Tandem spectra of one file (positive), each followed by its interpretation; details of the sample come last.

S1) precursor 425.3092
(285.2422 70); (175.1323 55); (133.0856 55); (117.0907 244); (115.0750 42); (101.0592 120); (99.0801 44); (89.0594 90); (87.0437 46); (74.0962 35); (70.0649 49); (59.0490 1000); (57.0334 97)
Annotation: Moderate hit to PPG (7), CC(O)COC(C)COC(C)COC(C)COC(C)COC(C)COC(C)CO; C21H44O8 as [M+H]+. The formula is firmer than the structure. Belongs to Organic oxygen compounds / Organooxygen compounds. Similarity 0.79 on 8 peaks. Elutes at 13.7 min.
Fragment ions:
- 57.0334: C3H5O+
- 59.0490: C3H7O+
- 89.0594: C4H9O2+
- 99.0801: C6H11O+
- 115.0750: C6H11O2+
- 117.0907: C6H13O2+
- 175.1323: C9H19O3+

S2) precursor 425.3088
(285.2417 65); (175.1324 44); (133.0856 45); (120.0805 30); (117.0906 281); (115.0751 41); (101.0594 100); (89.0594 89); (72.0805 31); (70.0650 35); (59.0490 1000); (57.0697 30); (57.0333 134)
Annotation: Tentative: PPG (7) (C21H44O8, [M+H]+), CC(O)COC(C)COC(C)COC(C)COC(C)COC(C)COC(C)CO, or a close isomer. Class: Organic oxygen compounds > Organooxygen compounds. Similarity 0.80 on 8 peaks. Elutes at 13.7 min.
Fragment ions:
- 57.0333: C3H5O+
- 59.0490: C3H7O+
- 89.0594: C4H9O2+
- 115.0751: C6H11O2+
- 117.0906: C6H13O2+
- 175.1324: C9H19O3+

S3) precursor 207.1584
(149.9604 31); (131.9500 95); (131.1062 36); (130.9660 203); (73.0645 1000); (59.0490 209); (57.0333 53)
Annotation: C10H23O4+; most likely C10H22O4 as [M+H]+. No structure assigned. Likely class: Organooxygen compounds. Elutes at 13.7 min.
Structure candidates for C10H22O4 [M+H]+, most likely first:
- COCC(C)OCC(C)OCC(C)O, p=0.37
- 2-[2-(2-methoxypropoxy)propoxy]propan-1-ol, COC(C)COC(C)COC(C)CO, p=0.07
- 1-[2-(2-methoxypropoxy)propoxy]propan-2-ol, COC(C)COC(C)COCC(C)O, p=0.05
- none of these, p=0.51
Fragment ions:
- 57.0333: C3H5O+
- 59.0490: C3H7O+
- 73.0645: C4H9O+

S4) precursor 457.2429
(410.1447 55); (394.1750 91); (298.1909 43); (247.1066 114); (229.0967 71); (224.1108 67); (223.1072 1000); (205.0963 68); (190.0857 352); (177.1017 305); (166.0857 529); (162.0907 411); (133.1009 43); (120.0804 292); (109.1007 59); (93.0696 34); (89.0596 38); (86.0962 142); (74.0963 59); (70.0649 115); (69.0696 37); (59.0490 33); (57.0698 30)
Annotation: C24H33N4O5+; most likely C24H29N3O5 as [M+NH4]+. No structure assigned. Likely class: Polypeptides. Elutes at 13.7 min.
Fragment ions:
- 70.0649: C4H8N+
- 74.0963: C4H12N+
- 86.0962: C5H12N+
- 109.1007: C8H13+
- 120.0804: C8H10N+
- 133.1009: C10H13+
- 162.0907: C10H12NO+
- 166.0857: C9H12NO2+
- 177.1017: C10H13N2O+
- 190.0857: C11H12NO2+
- 205.0963: C11H13N2O2+
- 223.1072: C11H15N2O3+
- 229.0967: C13H13N2O2+
- 247.1066: C13H15N2O3+
- 298.1909: C18H24N3O+
- 394.1750: C22H24N3O4+ (C2H9NO lost)

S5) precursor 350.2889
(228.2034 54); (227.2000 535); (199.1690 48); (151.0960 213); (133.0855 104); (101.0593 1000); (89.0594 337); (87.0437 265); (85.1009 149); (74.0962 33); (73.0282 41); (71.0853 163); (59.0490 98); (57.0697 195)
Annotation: C18H40NO5+; most likely C18H36O5 as [M+NH4]+. No structure assigned. Elutes at 13.7 min.
Structure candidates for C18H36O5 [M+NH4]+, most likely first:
- 2-[2-(2-hydroxyethoxy)ethoxy]ethyl dodecanoate, CCCCCCCCCCCC(=O)OCCOCCOCCO, p=0.23
- none of these, p=0.77
Fragment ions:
- 57.0697: C4H9+
- 59.0490: C3H7O+
- 71.0853: C5H11+
- 73.0282: C3H5O2+
- 85.1009: C6H13+
- 87.0437: C4H7O2+
- 101.0593: C5H9O2+
- 151.0960: C6H15O4+

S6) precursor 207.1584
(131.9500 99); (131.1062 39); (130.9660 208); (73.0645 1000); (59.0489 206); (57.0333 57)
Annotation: C10H23O4+; most likely C10H22O4 as [M+H]+. No structure assigned. Likely class: Organooxygen compounds. Elutes at 13.7 min.
Structure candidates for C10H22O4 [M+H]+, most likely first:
- COCC(C)OCC(C)OCC(C)O, p=0.37
- 2-[2-(2-methoxypropoxy)propoxy]propan-1-ol, COC(C)COC(C)COC(C)CO, p=0.07
- 1-[2-(2-methoxypropoxy)propoxy]propan-2-ol, COC(C)COC(C)COCC(C)O, p=0.05
- none of these, p=0.51
Fragment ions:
- 57.0333: C3H5O+
- 59.0489: C3H7O+
- 73.0645: C4H9O+

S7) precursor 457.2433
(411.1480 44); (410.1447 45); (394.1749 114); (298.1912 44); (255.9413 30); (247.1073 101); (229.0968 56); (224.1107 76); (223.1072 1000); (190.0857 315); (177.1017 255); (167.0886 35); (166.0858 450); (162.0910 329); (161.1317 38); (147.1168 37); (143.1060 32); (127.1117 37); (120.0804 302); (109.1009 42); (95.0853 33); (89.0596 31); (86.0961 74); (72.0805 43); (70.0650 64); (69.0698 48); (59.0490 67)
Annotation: C24H33N4O5+; most likely C24H29N3O5 as [M+NH4]+. No structure assigned. Likely class: Polypeptides. Elutes at 13.7 min.
Fragment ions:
- 59.0490: C3H7O+
- 69.0698: C5H9+
- 70.0650: C4H8N+
- 72.0805: C4H10N+
- 86.0961: C5H12N+
- 109.1009: C8H13+
- 120.0804: C8H10N+
- 162.0910: C10H12NO+
- 166.0858: C9H12NO2+
- 177.1017: C10H13N2O+
- 190.0857: C11H12NO2+
- 223.1072: C11H15N2O3+
- 229.0968: C13H13N2O2+
- 247.1073: C13H15N2O3+
- 298.1912: C18H24N3O+
- 394.1749: C22H24N3O4+ (C2H9NO lost)

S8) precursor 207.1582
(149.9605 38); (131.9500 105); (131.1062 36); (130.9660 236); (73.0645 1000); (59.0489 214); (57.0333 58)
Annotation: C10H23O4+; most likely C10H22O4 as [M+H]+. No structure assigned. Likely class: Organooxygen compounds. Elutes at 13.7 min.
Structure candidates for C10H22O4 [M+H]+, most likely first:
- COCC(C)OCC(C)OCC(C)O, p=0.37
- 2-[2-(2-methoxypropoxy)propoxy]propan-1-ol, COC(C)COC(C)COC(C)CO, p=0.07
- 1-[2-(2-methoxypropoxy)propoxy]propan-2-ol, COC(C)COC(C)COCC(C)O, p=0.05
- none of these, p=0.51
Fragment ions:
- 57.0333: C3H5O+
- 59.0489: C3H7O+
- 73.0645: C4H9O+

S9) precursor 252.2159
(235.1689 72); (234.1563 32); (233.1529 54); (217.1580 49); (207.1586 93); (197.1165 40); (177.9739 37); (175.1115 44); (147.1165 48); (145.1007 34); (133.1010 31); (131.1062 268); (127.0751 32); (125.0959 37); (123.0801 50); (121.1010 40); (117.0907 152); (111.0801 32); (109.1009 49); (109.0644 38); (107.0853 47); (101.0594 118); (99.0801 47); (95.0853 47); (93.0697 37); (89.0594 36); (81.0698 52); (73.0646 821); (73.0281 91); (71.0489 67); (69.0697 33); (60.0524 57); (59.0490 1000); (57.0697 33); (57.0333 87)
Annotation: C12H30NO4+; most likely C12H26O4 as [M+NH4]+. No structure assigned. Likely class: Organooxygen compounds. Elutes at 13.7 min.
Fragment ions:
- 57.0333: C3H5O+
- 59.0490: C3H7O+
- 71.0489: C4H7O+
- 73.0281: C3H5O2+
- 73.0646: C4H9O+
- 81.0698: C6H9+
- 95.0853: C7H11+
- 99.0801: C6H11O+
- 101.0594: C5H9O2+
- 107.0853: C8H11+
- 109.1009: C8H13+
- 117.0907: C6H13O2+
- 121.1010: C9H13+
- 123.0801: C8H11O+
- 131.1062: C7H15O2+
- 207.1586: C10H23O4+ (C2H7N lost)

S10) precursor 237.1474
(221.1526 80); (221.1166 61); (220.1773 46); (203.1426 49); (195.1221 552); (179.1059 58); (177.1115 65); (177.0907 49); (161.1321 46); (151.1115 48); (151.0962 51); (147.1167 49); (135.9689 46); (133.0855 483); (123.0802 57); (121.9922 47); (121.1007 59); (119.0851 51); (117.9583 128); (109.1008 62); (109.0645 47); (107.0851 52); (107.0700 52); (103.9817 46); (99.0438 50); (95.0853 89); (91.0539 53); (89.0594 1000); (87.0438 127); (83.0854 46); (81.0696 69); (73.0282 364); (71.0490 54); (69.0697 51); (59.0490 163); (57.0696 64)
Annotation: C14H21O3+; most likely C14H20O3 as [M+H]+. No structure assigned. Elutes at 13.7 min.
Fragment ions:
- 57.0696: C4H9+
- 59.0490: C3H7O+
- 69.0697: C5H9+
- 71.0490: C4H7O+
- 73.0282: C3H5O2+
- 81.0696: C6H9+
- 83.0854: C6H11+
- 87.0438: C4H7O2+
- 91.0539: C7H7+
- 95.0853: C7H11+
- 99.0438: C5H7O2+
- 107.0700: C4H11O3+
- 107.0851: C8H11+
- 109.0645: C7H9O+
- 109.1008: C8H13+
- 119.0851: C9H11+
- 121.1007: C9H13+
- 123.0802: C8H11O+
- 147.1167: C11H15+ (C3H6O3 lost)
- 151.1115: C10H15O+ (C4H6O2 lost)
- 161.1321: C12H17+ (C2H4O3 lost)
- 177.0907: C11H13O2+ (C3H8O lost)
- 179.1059: C11H15O2+ (C3H6O lost)
- 221.1166: C13H17O3+ (CH4 lost)

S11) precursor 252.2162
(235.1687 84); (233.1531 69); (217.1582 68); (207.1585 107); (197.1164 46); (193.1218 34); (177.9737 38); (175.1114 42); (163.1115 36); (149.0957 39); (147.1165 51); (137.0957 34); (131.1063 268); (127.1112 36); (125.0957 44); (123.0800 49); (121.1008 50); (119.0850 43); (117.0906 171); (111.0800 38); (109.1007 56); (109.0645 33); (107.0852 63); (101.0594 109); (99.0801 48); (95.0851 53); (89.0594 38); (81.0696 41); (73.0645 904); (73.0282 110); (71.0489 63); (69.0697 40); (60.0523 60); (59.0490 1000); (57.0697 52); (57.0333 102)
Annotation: C12H30NO4+; most likely C12H26O4 as [M+NH4]+. No structure assigned. Likely class: Organooxygen compounds. Elutes at 13.7 min.
Fragment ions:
- 57.0333: C3H5O+
- 57.0697: C4H9+
- 59.0490: C3H7O+
- 71.0489: C4H7O+
- 73.0282: C3H5O2+
- 73.0645: C4H9O+
- 81.0696: C6H9+
- 95.0851: C7H11+
- 99.0801: C6H11O+
- 101.0594: C5H9O2+
- 107.0852: C8H11+
- 109.1007: C8H13+
- 117.0906: C6H13O2+
- 119.0850: C9H11+
- 121.1008: C9H13+
- 123.0800: C8H11O+
- 125.0957: C8H13O+
- 131.1063: C7H15O2+
- 207.1585: C10H23O4+ (C2H7N lost)

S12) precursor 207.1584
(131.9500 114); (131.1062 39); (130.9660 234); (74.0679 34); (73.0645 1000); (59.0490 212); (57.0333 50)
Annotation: C10H23O4+; most likely C10H22O4 as [M+H]+. No structure assigned. Elutes at 13.7 min.
Structure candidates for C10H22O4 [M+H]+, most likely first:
- COCC(C)OCC(C)OCC(C)O, p=0.37
- 2-[2-(2-methoxypropoxy)propoxy]propan-1-ol, COC(C)COC(C)COC(C)CO, p=0.07
- 1-[2-(2-methoxypropoxy)propoxy]propan-2-ol, COC(C)COC(C)COCC(C)O, p=0.05
- none of these, p=0.51
Fragment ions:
- 57.0333: C3H5O+
- 59.0490: C3H7O+
- 73.0645: C4H9O+

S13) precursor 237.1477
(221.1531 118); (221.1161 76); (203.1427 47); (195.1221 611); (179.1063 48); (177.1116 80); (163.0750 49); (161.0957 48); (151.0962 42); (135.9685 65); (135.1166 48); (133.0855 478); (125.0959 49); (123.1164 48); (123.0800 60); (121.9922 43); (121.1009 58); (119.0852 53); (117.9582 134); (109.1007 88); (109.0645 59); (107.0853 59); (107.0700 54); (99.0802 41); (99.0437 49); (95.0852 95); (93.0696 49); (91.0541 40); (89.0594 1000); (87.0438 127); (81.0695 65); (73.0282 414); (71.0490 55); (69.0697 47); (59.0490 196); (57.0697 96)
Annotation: C14H21O3+; most likely C14H20O3 as [M+H]+. No structure assigned. Elutes at 13.7 min.
Fragment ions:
- 57.0697: C4H9+
- 59.0490: C3H7O+
- 69.0697: C5H9+
- 71.0490: C4H7O+
- 73.0282: C3H5O2+
- 81.0695: C6H9+
- 87.0438: C4H7O2+
- 91.0541: C7H7+
- 93.0696: C7H9+
- 95.0852: C7H11+
- 99.0437: C5H7O2+
- 99.0802: C6H11O+
- 107.0700: C4H11O3+
- 107.0853: C8H11+
- 109.0645: C7H9O+
- 109.1007: C8H13+
- 119.0852: C9H11+
- 121.1009: C9H13+
- 123.0800: C8H11O+
- 123.1164: C9H15+
- 125.0959: C8H13O+
- 135.1166: C10H15+
- 161.0957: C11H13O+ (C3H8O2 lost)
- 163.0750: C10H11O2+ (C4H10O lost)
- 179.1063: C11H15O2+ (C3H6O lost)
- 221.1161: C13H17O3+ (CH4 lost)

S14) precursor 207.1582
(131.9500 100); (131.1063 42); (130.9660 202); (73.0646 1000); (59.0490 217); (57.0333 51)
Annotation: C10H23O4+; most likely C10H22O4 as [M+H]+. No structure assigned. Likely class: Organooxygen compounds. Elutes at 13.7 min.
Structure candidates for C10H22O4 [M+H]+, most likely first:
- COCC(C)OCC(C)OCC(C)O, p=0.37
- 2-[2-(2-methoxypropoxy)propoxy]propan-1-ol, COC(C)COC(C)COC(C)CO, p=0.07
- 1-[2-(2-methoxypropoxy)propoxy]propan-2-ol, COC(C)COC(C)COCC(C)O, p=0.05
- none of these, p=0.51
Fragment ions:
- 57.0333: C3H5O+
- 59.0490: C3H7O+
- 73.0646: C4H9O+
- 131.1063: C7H15O2+ (C3H8O2 lost)

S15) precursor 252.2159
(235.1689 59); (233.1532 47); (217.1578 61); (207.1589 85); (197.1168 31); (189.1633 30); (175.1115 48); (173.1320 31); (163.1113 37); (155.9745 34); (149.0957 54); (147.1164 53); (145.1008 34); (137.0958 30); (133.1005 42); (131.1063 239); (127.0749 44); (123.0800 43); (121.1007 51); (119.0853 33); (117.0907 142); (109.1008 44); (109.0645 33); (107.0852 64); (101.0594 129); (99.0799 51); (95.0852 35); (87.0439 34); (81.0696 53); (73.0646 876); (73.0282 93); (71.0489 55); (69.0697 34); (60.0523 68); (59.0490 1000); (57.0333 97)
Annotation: C12H30NO4+; most likely C12H26O4 as [M+NH4]+. No structure assigned. Elutes at 13.7 min.
Fragment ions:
- 57.0333: C3H5O+
- 59.0490: C3H7O+
- 71.0489: C4H7O+
- 73.0282: C3H5O2+
- 73.0646: C4H9O+
- 81.0696: C6H9+
- 99.0799: C6H11O+
- 101.0594: C5H9O2+
- 107.0852: C8H11+
- 109.1008: C8H13+
- 117.0907: C6H13O2+
- 121.1007: C9H13+
- 123.0800: C8H11O+
- 127.0749: C7H11O2+
- 131.1063: C7H15O2+
- 133.1005: C10H13+
- 207.1589: C10H23O4+ (C2H7N lost)

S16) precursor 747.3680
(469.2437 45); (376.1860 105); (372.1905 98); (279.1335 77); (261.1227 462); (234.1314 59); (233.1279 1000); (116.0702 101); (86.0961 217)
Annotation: C39H51N6O9+; most likely C39H50N6O9 as [M+H]+. No structure assigned. Likely class: Polypeptides. Elutes at 13.7 min.
Structure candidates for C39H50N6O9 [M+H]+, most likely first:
- CC(C)CC(NC(=O)C(Cc1ccccc1)NC(=O)C1CCC(=O)N1)C(=O)N1CCCC1C(=O)NC(Cc1ccc(O)cc1)C(=O)N1CCCC1C(=O)O (in silico), p=0.18
- none of these, p=0.82
Fragment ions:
- 86.0961: C5H12N+
- 116.0702: C5H10NO2+
- 233.1279: C13H17N2O2+
- 261.1227: C14H17N2O3+
- 372.1905: C20H26N3O4+
- 376.1860: C19H26N3O5+
- 469.2437: C25H33N4O5+

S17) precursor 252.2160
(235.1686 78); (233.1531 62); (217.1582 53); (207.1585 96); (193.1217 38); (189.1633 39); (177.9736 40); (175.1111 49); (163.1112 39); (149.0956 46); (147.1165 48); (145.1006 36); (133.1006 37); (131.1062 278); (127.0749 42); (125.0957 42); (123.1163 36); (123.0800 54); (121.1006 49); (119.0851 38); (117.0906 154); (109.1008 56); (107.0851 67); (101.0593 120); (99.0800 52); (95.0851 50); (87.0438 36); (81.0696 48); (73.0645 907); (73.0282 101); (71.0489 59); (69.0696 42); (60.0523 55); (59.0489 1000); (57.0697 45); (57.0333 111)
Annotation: C12H30NO4+; most likely C12H26O4 as [M+NH4]+. No structure assigned. Likely class: Organooxygen compounds. Elutes at 13.7 min.
Fragment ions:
- 57.0333: C3H5O+
- 57.0697: C4H9+
- 59.0489: C3H7O+
- 69.0696: C5H9+
- 71.0489: C4H7O+
- 73.0282: C3H5O2+
- 73.0645: C4H9O+
- 81.0696: C6H9+
- 95.0851: C7H11+
- 99.0800: C6H11O+
- 101.0593: C5H9O2+
- 107.0851: C8H11+
- 109.1008: C8H13+
- 117.0906: C6H13O2+
- 121.1006: C9H13+
- 123.0800: C8H11O+
- 125.0957: C8H13O+
- 127.0749: C7H11O2+
- 131.1062: C7H15O2+
- 207.1585: C10H23O4+ (C2H7N lost)

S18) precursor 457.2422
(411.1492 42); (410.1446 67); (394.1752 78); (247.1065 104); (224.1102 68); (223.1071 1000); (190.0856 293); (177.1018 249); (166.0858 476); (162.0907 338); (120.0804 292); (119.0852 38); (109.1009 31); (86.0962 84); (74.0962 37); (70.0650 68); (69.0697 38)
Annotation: C24H33N4O5+; most likely C24H29N3O5 as [M+NH4]+. No structure assigned. Likely class: Polypeptides. Elutes at 13.7 min.
Fragment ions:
- 70.0650: C4H8N+
- 86.0962: C5H12N+
- 120.0804: C8H10N+
- 162.0907: C10H12NO+
- 166.0858: C9H12NO2+
- 177.1018: C10H13N2O+
- 190.0856: C11H12NO2+
- 223.1071: C11H15N2O3+
- 247.1065: C13H15N2O3+
- 394.1752: C22H24N3O4+ (C2H9NO lost)

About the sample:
Source: Archangium primigenium
Instrument: Orbitrap Fusion
Method: Orbitrap Fusion
Dataset: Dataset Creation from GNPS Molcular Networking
Keywords: Archangium
Repository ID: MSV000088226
